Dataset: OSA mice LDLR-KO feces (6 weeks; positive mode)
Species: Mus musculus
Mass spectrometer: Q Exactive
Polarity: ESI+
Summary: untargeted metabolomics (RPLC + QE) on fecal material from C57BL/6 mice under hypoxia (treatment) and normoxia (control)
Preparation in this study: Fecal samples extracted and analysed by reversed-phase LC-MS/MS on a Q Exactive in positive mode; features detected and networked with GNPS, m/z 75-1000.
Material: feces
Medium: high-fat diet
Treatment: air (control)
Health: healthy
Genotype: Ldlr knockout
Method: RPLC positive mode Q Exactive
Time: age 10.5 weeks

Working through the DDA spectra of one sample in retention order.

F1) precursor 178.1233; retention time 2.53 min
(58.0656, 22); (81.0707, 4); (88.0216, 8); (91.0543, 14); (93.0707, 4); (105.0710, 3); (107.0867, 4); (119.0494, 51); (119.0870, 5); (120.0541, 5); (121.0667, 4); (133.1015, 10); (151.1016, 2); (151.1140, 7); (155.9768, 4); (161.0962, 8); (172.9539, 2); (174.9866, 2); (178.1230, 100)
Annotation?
Ion formula C11H16NO+; adduct and structure open. (p = 1.00).
Annotated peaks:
- 58.0656 = C3H8N+
- 81.0707 = C6H9+ loss of C5H7NO
- 91.0543 = C7H7+ loss of C4H9NO
- 93.0707 = C7H9+ loss of C4H7NO
- 105.0710 = C8H9+ loss of C3H7NO
- 107.0867 = C8H11+ loss of C3H5NO
- 119.0494 = C8H7O+ loss of C3H9N
- 133.1015 = C10H13+ loss of CH3NO
- 161.0962 = C11H13O+ loss of NH3
- 178.1230 = C11H16NO+ (precursor)
Structure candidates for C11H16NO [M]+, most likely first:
- (3-formylphenyl)methyl-trimethylazanium, C[N+](C)(C)Cc1cccc(C=O)c1: 0.08
- (2-formylphenyl)methyl-trimethylazanium, C[N+](C)(C)Cc1ccccc1C=O: 0.05
- none of these: 0.87

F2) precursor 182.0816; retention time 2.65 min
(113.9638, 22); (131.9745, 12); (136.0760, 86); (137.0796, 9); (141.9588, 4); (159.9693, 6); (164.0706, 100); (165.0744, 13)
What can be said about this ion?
Likely formula C9H11NO3 ([M+H]+, ion C9H12NO3+). (p = 0.90).
Annotated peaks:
- 136.0760 = C8H10NO+ loss of CH2O2
- 164.0706 = C9H10NO2+ loss of H2O

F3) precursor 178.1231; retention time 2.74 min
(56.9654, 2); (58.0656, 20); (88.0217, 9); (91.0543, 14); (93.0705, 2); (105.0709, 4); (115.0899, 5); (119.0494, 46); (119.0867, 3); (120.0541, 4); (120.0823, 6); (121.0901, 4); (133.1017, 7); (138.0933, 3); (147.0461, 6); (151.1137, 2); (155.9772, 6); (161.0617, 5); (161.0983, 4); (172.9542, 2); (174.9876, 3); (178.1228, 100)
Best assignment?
Likely formula C11H15NO ([M+H]+, ion C11H16NO+). (p = 0.96).
Annotated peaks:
- 58.0656 = C3H8N+
- 91.0543 = C7H7+ loss of C4H9NO
- 93.0705 = C7H9+ loss of C4H7NO
- 105.0709 = C8H9+ loss of C3H7NO
- 119.0494 = C8H7O+ loss of C3H9N
- 119.0867 = C9H11+ loss of C2H5NO
- 133.1017 = C10H13+ loss of CH3NO
- 178.1228 = C11H16NO+ (precursor)

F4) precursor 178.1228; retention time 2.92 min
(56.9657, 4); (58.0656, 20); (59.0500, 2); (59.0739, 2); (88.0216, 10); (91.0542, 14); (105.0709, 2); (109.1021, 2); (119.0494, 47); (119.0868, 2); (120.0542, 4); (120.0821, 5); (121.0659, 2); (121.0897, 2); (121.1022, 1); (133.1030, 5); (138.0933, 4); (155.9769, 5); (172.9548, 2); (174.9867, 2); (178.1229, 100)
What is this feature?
Ion formula C11H16NO+; adduct and structure open. (p = 1.00).
Annotated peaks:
- 58.0656 = C3H8N+
- 59.0500 = C3H7O+
- 91.0542 = C7H7+ loss of C4H9NO
- 105.0709 = C8H9+ loss of C3H7NO
- 119.0494 = C8H7O+ loss of C3H9N
- 119.0868 = C9H11+ loss of C2H5NO
- 120.0821 = C8H10N+ loss of C3H6O
- 178.1229 = C11H16NO+ (precursor)
Structure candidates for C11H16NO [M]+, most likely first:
- (3-formylphenyl)methyl-trimethylazanium, C[N+](C)(C)Cc1cccc(C=O)c1: 0.23
- (2-formylphenyl)methyl-trimethylazanium, C[N+](C)(C)Cc1ccccc1C=O: 0.23
- trimethyl(phenacyl)azanium, C[N+](C)(C)CC(=O)c1ccccc1: 0.16
- (4-formylphenyl)methyl-trimethylazanium, C[N+](C)(C)Cc1ccc(C=O)cc1: 0.04
- none of these: 0.34

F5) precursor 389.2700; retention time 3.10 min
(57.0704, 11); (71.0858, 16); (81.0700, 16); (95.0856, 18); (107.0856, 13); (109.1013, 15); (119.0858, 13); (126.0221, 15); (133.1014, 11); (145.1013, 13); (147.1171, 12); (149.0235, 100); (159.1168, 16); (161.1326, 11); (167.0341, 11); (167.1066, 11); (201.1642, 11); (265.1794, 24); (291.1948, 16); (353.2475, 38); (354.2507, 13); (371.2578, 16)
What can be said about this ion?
Ion formula C24H37O4+; adduct and structure open. (p = 1.00).
Annotated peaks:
- 57.0704 = C4H9+
- 71.0858 = C5H11+
- 81.0700 = C6H9+
- 95.0856 = C7H11+
- 107.0856 = C8H11+
- 109.1013 = C8H13+
- 119.0858 = C9H11+
- 133.1014 = C10H13+
- 145.1013 = C11H13+
- 147.1171 = C11H15+
- 149.0235 = C8H5O3+
- 159.1168 = C12H15+
- 161.1326 = C12H17+
- 167.0341 = C8H7O4+
- 167.1066 = C10H15O2+
- 201.1642 = C15H21+
- 265.1794 = C16H25O3+
- 291.1948 = C18H27O3+ loss of C6H10O
- 353.2475 = C24H33O2+ loss of 2 H2O
- 371.2578 = C24H35O3+ loss of H2O

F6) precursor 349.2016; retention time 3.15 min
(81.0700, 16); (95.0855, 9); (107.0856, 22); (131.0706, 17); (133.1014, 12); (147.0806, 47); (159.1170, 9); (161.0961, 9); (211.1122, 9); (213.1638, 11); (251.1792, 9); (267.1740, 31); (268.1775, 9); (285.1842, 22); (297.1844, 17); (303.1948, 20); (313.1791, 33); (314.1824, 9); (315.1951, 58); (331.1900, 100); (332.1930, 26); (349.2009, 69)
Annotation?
Ion formula C20H29O5+; adduct and structure open. (p = 1.00).
Annotated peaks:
- 81.0700 = C6H9+
- 95.0855 = C7H11+
- 107.0856 = C8H11+
- 131.0706 = C6H11O3+
- 133.1014 = C10H13+
- 147.0806 = C10H11O+
- 159.1170 = C12H15+
- 161.0961 = C11H13O+
- 213.1638 = C16H21+
- 251.1792 = C19H23+ loss of CH6O5
- 267.1740 = C19H23O+ loss of CH6O4
- 285.1842 = C19H25O2+ loss of CH2O2 + H2O
- 303.1948 = C19H27O3+ loss of CH2O2
- 313.1791 = C20H25O3+ loss of 2 H2O
- 331.1900 = C20H27O4+ loss of H2O
- 349.2009 = C20H29O5+ (precursor)

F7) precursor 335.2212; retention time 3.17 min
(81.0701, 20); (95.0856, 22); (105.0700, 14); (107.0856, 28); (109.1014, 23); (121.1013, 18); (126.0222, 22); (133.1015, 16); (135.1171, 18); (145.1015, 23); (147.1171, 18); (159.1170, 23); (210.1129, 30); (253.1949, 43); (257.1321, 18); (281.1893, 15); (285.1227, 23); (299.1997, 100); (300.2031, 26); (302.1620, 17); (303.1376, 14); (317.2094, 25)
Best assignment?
Precursor ion composition C20H31O4+; no structure assigned.
Annotated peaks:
- 81.0701 = C6H9+
- 95.0856 = C7H11+
- 105.0700 = C8H9+
- 107.0856 = C8H11+
- 109.1014 = C8H13+
- 121.1013 = C9H13+
- 133.1015 = C10H13+
- 135.1171 = C10H15+
- 145.1015 = C11H13+
- 147.1171 = C11H15+
- 159.1170 = C12H15+
- 253.1949 = C19H25+ loss of CH6O4
- 281.1893 = C20H25O+ loss of 3 H2O
- 299.1997 = C20H27O2+ loss of 2 H2O
- 317.2094 = C20H29O3+ loss of H2O

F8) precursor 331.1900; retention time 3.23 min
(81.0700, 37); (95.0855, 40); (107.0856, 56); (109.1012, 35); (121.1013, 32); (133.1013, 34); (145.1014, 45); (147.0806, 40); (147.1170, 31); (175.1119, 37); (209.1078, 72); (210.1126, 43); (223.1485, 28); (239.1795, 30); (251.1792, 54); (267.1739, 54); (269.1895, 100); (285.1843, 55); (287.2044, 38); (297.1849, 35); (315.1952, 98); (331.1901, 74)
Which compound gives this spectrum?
Ion formula C20H27O4+; adduct and structure open. (p = 0.99).
Annotated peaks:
- 81.0700 = C6H9+
- 95.0855 = C7H11+
- 107.0856 = C8H11+
- 109.1012 = C8H13+
- 121.1013 = C9H13+
- 133.1013 = C10H13+
- 145.1014 = C11H13+
- 147.0806 = C10H11O+
- 147.1170 = C11H15+
- 175.1119 = C12H15O+
- 223.1485 = C17H19+
- 239.1795 = C18H23+ loss of C2H4O4
- 251.1792 = C19H23+ loss of CH4O4
- 267.1739 = C19H23O+ loss of CH2O2 + H2O
- 269.1895 = C19H25O+ loss of CH2O3
- 285.1843 = C19H25O2+ loss of CH2O2
- 331.1901 = C20H27O4+ (precursor)

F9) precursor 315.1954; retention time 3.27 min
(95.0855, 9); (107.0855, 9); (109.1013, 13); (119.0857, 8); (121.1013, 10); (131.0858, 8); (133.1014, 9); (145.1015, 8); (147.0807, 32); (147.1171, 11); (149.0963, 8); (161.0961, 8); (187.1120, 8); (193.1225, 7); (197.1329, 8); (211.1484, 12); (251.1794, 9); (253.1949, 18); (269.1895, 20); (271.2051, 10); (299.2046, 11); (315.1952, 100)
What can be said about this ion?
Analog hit: 7-hydroxy-1,4a-dimethyl-9-oxo-7-propan-2-yl-2,3,4,4b,5,6,10,10a-octahydrophenanthrene-1-carboxylic acid | CC(C)C1(O)C=C2C(=O)CC3C(C)(C(=O)O)CCCC3(C)C2CC1 | [M+H-H2O]+ | delta -2.0157 | -H2. Ion formula C20H27O3+. The scaffold is a hypothesis. Co-elutes with F8, which gives this ion as a fragment: possibly formed in the source.
Annotated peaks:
- 95.0855 = C7H11+
- 107.0855 = C8H11+
- 109.1013 = C8H13+
- 119.0857 = C9H11+
- 121.1013 = C9H13+
- 131.0858 = C10H11+
- 133.1014 = C10H13+
- 145.1015 = C11H13+
- 147.0807 = C10H11O+
- 147.1171 = C11H15+
- 149.0963 = C10H13O+
- 161.0961 = C11H13O+
- 187.1120 = C13H15O+
- 197.1329 = C15H17+
- 211.1484 = C16H19+
- 251.1794 = C19H23+ loss of CH2O2 + H2O
- 253.1949 = C19H25+ loss of CH2O3
- 269.1895 = C19H25O+ loss of CH2O2
- 271.2051 = C19H27O+ loss of CO2
- 315.1952 = C20H27O3+ (precursor)

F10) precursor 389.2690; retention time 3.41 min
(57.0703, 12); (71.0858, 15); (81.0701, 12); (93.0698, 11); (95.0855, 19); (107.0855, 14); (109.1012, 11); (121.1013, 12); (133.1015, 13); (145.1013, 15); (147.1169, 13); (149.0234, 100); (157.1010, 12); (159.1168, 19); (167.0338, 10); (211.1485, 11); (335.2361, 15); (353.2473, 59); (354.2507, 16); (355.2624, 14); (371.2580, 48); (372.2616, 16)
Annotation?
Ion formula C24H37O4+; adduct and structure open. Likely class: Steroids and steroid derivatives. (p = 1.00).
Annotated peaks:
- 57.0703 = C4H9+
- 71.0858 = C5H11+
- 81.0701 = C6H9+
- 93.0698 = C7H9+
- 95.0855 = C7H11+
- 107.0855 = C8H11+
- 109.1012 = C8H13+
- 121.1013 = C9H13+
- 133.1015 = C10H13+
- 145.1013 = C11H13+
- 147.1169 = C11H15+
- 149.0234 = C8H5O3+
- 157.1010 = C12H13+
- 159.1168 = C12H15+
- 167.0338 = C8H7O4+
- 211.1485 = C16H19+
- 335.2361 = C24H31O+ loss of 3 H2O
- 353.2473 = C24H33O2+ loss of 2 H2O
- 371.2580 = C24H35O3+ loss of H2O

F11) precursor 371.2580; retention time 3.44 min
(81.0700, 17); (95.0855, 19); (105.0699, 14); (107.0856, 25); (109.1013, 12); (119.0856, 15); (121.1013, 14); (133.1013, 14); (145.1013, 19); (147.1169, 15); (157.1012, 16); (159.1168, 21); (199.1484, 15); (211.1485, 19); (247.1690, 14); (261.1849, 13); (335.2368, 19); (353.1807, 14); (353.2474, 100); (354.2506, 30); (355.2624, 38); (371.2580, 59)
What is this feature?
Ion formula C24H35O3+; adduct and structure open. (p = 1.00).
Annotated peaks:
- 81.0700 = C6H9+
- 95.0855 = C7H11+
- 105.0699 = C8H9+
- 107.0856 = C8H11+
- 109.1013 = C8H13+
- 119.0856 = C9H11+
- 121.1013 = C9H13+
- 133.1013 = C10H13+
- 145.1013 = C11H13+
- 147.1169 = C11H15+
- 157.1012 = C12H13+
- 159.1168 = C12H15+
- 199.1484 = C15H19+
- 211.1485 = C16H19+
- 247.1690 = C16H23O2+
- 261.1849 = C17H25O2+
- 335.2368 = C24H31O+ loss of 2 H2O
- 353.2474 = C24H33O2+ loss of H2O
- 371.2580 = C24H35O3+ (precursor)

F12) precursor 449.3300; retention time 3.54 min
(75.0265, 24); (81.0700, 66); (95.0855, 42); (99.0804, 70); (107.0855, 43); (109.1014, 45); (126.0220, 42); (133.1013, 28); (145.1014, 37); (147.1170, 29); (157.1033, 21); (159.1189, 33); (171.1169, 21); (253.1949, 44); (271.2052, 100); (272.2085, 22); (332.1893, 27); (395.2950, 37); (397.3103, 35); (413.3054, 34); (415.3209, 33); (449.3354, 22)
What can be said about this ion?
Ion formula C27H45O5+; adduct and structure open. (p = 0.99).
Annotated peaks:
- 81.0700 = C6H9+
- 95.0855 = C7H11+
- 99.0804 = C6H11O+
- 107.0855 = C8H11+
- 109.1014 = C8H13+
- 133.1013 = C10H13+
- 145.1014 = C11H13+
- 147.1170 = C11H15+
- 171.1169 = C13H15+
- 271.2052 = C19H27O+
- 395.2950 = C27H39O2+ loss of 3 H2O
- 413.3054 = C27H41O3+ loss of 2 H2O

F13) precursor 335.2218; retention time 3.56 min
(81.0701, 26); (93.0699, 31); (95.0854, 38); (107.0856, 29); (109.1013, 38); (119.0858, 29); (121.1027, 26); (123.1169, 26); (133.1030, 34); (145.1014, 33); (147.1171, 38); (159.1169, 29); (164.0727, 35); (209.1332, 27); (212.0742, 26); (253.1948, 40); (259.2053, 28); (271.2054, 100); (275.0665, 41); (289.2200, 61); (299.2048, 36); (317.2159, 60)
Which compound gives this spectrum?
Ion formula C20H31O4+; adduct and structure open. (p = 1.00).
Annotated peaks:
- 81.0701 = C6H9+
- 93.0699 = C7H9+
- 95.0854 = C7H11+
- 107.0856 = C8H11+
- 109.1013 = C8H13+
- 119.0858 = C9H11+
- 123.1169 = C9H15+
- 145.1014 = C11H13+
- 147.1171 = C11H15+
- 159.1169 = C12H15+
- 253.1948 = C19H25+ loss of CH6O4
- 259.2053 = C18H27O+ loss of C2H4O3
- 271.2054 = C19H27O+ loss of CH2O2 + H2O

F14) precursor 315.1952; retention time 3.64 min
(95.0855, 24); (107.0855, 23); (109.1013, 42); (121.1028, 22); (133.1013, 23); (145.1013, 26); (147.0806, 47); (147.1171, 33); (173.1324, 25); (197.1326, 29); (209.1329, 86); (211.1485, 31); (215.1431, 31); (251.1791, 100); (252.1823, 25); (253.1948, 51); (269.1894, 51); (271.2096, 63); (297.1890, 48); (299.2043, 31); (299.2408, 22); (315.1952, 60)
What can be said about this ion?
Ion formula C20H27O3+; adduct and structure open. (p = 1.00).
Annotated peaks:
- 95.0855 = C7H11+
- 107.0855 = C8H11+
- 109.1013 = C8H13+
- 133.1013 = C10H13+
- 145.1013 = C11H13+
- 147.0806 = C10H11O+
- 147.1171 = C11H15+
- 173.1324 = C13H17+
- 197.1326 = C15H17+
- 209.1329 = C16H17+
- 211.1485 = C16H19+
- 215.1431 = C15H19O+
- 251.1791 = C19H23+ loss of CH2O2 + H2O
- 253.1948 = C19H25+ loss of CH2O3
- 269.1894 = C19H25O+ loss of CH2O2
- 315.1952 = C20H27O3+ (precursor)
Structure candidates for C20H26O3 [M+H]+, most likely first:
- CC(C)c1ccc2c(c1)C(=O)CC1C(C)(C(=O)O)CCCC21C: 0.11
- none of these: 0.89

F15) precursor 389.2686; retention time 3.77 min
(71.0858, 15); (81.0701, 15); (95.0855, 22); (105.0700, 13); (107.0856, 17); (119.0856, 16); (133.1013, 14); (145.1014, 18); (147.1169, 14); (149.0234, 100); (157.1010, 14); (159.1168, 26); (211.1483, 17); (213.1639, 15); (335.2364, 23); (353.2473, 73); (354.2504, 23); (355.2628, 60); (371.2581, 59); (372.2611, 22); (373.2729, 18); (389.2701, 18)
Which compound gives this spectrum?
Ion formula C24H37O4+; adduct and structure open. May be an in-source fragment. (p = 1.00).
Annotated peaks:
- 71.0858 = C5H11+
- 81.0701 = C6H9+
- 95.0855 = C7H11+
- 105.0700 = C8H9+
- 107.0856 = C8H11+
- 119.0856 = C9H11+
- 133.1013 = C10H13+
- 145.1014 = C11H13+
- 147.1169 = C11H15+
- 149.0234 = C8H5O3+
- 157.1010 = C12H13+
- 159.1168 = C12H15+
- 211.1483 = C16H19+
- 213.1639 = C16H21+
- 335.2364 = C24H31O+ loss of 3 H2O
- 353.2473 = C24H33O2+ loss of 2 H2O
- 371.2581 = C24H35O3+ loss of H2O
- 389.2701 = C24H37O4+ (precursor)

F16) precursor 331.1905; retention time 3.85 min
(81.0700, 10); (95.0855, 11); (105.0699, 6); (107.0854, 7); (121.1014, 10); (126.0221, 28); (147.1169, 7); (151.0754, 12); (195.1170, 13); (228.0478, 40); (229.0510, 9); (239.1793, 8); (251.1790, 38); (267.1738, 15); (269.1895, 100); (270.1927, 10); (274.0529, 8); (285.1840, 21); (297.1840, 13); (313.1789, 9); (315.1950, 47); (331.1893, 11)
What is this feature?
Ion formula C20H27O4+; adduct and structure open. (p = 1.00).
Annotated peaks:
- 81.0700 = C6H9+
- 95.0855 = C7H11+
- 105.0699 = C8H9+
- 107.0854 = C8H11+
- 121.1014 = C9H13+
- 147.1169 = C11H15+
- 151.0754 = C9H11O2+
- 195.1170 = C15H15+
- 239.1793 = C18H23+ loss of C2H4O4
- 251.1790 = C19H23+ loss of CH4O4
- 267.1738 = C19H23O+ loss of CH2O2 + H2O
- 269.1895 = C19H25O+ loss of CH2O3
- 285.1840 = C19H25O2+ loss of CH2O2
- 313.1789 = C20H25O3+ loss of H2O
- 331.1893 = C20H27O4+ (precursor)

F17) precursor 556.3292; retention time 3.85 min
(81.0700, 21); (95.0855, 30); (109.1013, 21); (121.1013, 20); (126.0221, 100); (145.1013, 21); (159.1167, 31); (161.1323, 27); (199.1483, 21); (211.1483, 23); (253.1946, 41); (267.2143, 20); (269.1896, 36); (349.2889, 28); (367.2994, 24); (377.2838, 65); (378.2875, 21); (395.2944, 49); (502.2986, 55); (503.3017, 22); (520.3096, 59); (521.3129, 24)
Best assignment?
Likely formula C29H49NO7S ([M+H]+, ion C29H50NO7S+). (p = 0.85).
Annotated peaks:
- 81.0700 = C6H9+
- 95.0855 = C7H11+
- 109.1013 = C8H13+
- 121.1013 = C9H13+
- 126.0221 = C2H8NO3S+
- 145.1013 = C11H13+
- 159.1167 = C12H15+
- 161.1323 = C12H17+
- 199.1483 = C15H19+
- 211.1483 = C16H19+
- 253.1946 = C19H25+
- 267.2143 = C17H31S+
- 269.1896 = C19H25O+
- 349.2889 = C26H37+
- 367.2994 = C26H39O+
- 377.2838 = C27H37O+
- 395.2944 = C27H39O2+
- 502.2986 = C29H44NO4S+ loss of 3 H2O
- 520.3096 = C29H46NO5S+ loss of 2 H2O

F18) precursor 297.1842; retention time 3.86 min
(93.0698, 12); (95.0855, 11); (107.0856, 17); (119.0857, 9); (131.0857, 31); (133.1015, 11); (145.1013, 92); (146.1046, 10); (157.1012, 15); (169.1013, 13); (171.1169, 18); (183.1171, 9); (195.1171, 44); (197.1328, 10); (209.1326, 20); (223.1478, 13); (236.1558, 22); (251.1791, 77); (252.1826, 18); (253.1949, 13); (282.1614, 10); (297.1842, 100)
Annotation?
Ion formula C20H25O2+; adduct and structure open. (p = 1.00).
Annotated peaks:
- 93.0698 = C7H9+
- 95.0855 = C7H11+
- 107.0856 = C8H11+
- 119.0857 = C9H11+
- 131.0857 = C10H11+
- 133.1015 = C10H13+
- 145.1013 = C11H13+
- 157.1012 = C12H13+
- 169.1013 = C13H13+
- 171.1169 = C13H15+
- 183.1171 = C14H15+
- 195.1171 = C15H15+
- 197.1328 = C15H17+
- 209.1326 = C16H17+ loss of C4H8O2
- 223.1478 = C17H19+ loss of C3H6O2
- 236.1558 = C18H20+•
- 251.1791 = C19H23+ loss of CH2O2
- 253.1949 = C19H25+ loss of CO2
- 282.1614 = C19H22O2+•
- 297.1842 = C20H25O2+ (precursor)

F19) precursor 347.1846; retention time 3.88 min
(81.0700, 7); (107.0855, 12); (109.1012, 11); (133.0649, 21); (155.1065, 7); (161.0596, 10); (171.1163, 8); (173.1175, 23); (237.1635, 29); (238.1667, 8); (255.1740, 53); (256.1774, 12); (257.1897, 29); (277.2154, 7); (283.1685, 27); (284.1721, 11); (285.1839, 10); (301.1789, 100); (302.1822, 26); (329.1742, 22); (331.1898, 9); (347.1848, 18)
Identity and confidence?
Likely formula C20H26O5 ([M+H]+, ion C20H27O5+). (p = 0.94).
Annotated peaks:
- 81.0700 = C6H9+
- 107.0855 = C8H11+
- 109.1012 = C8H13+
- 133.0649 = C9H9O+
- 155.1065 = C9H15O2+
- 161.0596 = C10H9O2+
- 171.1163 = C13H15+
- 173.1175 = C9H17O3+
- 237.1635 = C18H21+
- 255.1740 = C18H23O+ loss of C2H4O4
- 257.1897 = C18H25O+ loss of C2H2O4
- 283.1685 = C19H23O2+ loss of CH2O2 + H2O
- 285.1839 = C19H25O2+ loss of CH2O3
- 301.1789 = C19H25O3+ loss of CH2O2
- 329.1742 = C20H25O4+ loss of H2O
- 347.1848 = C20H27O5+ (precursor)

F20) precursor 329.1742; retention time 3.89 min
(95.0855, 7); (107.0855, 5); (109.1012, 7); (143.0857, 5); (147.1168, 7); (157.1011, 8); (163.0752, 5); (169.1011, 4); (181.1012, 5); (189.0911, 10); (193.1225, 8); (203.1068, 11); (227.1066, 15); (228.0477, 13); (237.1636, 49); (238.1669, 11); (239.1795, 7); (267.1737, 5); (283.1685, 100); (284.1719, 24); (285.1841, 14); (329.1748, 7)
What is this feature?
Level 3: related to the [M+H]+ ion of Gibberellin A12, C=C1CC23CC1CCC2C1(C)CCCC(C)(C(=O)O)C1C3C(=O)O, with -H4 (-4.0313 Da). Formula C20H24O4, [M+H]+. The link is tentative. Co-elutes with F19, which gives this ion as a fragment: possibly formed in the source.
Annotated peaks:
- 95.0855 = C7H11+
- 107.0855 = C8H11+
- 109.1012 = C8H13+
- 143.0857 = C11H11+
- 147.1168 = C11H15+
- 157.1011 = C12H13+
- 169.1011 = C13H13+
- 181.1012 = C14H13+
- 189.0911 = C12H13O2+
- 193.1225 = C12H17O2+
- 227.1066 = C15H15O2+
- 237.1636 = C18H21+ loss of C2H4O4
- 239.1795 = C18H23+ loss of C2H2O4
- 283.1685 = C19H23O2+ loss of CH2O2
- 329.1748 = C20H25O4+ (precursor)
